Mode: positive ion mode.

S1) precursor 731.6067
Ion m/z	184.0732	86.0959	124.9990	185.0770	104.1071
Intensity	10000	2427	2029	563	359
label	-	C5H12N+	-	-	-
Result: sphingomyelin; SM 36:1;O2; C41H83N2O6P; [M+H]+. Retention time: 5.8 min.

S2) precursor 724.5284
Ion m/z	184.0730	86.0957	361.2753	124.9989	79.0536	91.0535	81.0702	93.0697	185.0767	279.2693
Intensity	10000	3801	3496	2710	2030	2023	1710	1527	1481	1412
label	-	C5H12N+	-	-	C6H7+	C7H7+	C6H9+	C7H9+	-	C19H35O+
Result: Ion formula C41H75NO7P+; adduct and structure open. Likely class: Glycerophospholipids. Retention time: 5.8 min.

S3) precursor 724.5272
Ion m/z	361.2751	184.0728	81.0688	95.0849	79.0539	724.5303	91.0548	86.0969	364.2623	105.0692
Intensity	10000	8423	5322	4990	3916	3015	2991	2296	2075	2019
label	C23H37O3+	-	C6H9+	C7H11+	C6H7+	C41H75NO7P+ precursor	C7H7+	C5H12N+	-	C8H9+
Result: Ion formula C41H75NO7P+; adduct and structure open. Likely class: Glycerophospholipids. Retention time: 5.9 min.

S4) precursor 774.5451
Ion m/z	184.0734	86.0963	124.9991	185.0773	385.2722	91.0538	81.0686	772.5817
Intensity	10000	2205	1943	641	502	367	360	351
label	-	C5H12N+	-	-	-	-	-	-
Result: Ion formula C45H77NO7P+; adduct and structure open. Likely class: Glycerophospholipids. Retention time: 5.9 min.

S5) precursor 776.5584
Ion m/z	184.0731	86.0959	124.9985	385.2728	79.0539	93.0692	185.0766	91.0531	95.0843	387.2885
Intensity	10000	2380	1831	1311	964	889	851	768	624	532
label	-	C5H12N+	-	-	C6H7+	C7H9+	-	C7H7+	C7H11+	C25H39O3+
Result: Best ion formula, uncertain: C45H79NO7P+. Retention time: 6.1 min.

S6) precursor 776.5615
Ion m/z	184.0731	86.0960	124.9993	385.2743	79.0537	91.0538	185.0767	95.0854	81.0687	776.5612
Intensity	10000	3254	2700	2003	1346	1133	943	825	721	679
label	-	C5H12N+	-	-	C6H7+	C7H7+	-	C7H11+	C6H9+	C45H79NO7P+ precursor
Result: Best ion formula, uncertain: C45H79NO7P+. Retention time: 6.1 min.

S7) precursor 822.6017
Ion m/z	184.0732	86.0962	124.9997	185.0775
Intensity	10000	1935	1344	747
label	-	C5H12N+	-	-
Result: Ion formula C47H85NO8P+; adduct and structure open. Likely class: Glycerophospholipids. Retention time: 6.1 min.

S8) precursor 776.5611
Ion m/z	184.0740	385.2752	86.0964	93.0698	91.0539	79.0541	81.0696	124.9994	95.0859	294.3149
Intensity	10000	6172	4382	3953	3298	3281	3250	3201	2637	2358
label	-	C25H37O3+	C5H12N+	C7H9+	C7H7+	C6H7+	C6H9+	-	C7H11+	C20H40N+
Result: Ion formula C45H79NO7P+; adduct and structure open. Likely class: Glycerophospholipids. Retention time: 6.2 min.

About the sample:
Sample origin: Mus musculus
Mass spectrometer: maXis
Preparation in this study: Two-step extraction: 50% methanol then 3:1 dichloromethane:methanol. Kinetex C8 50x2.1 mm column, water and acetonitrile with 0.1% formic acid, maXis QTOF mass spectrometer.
Health: uninfected control
Material: heart tissue
Data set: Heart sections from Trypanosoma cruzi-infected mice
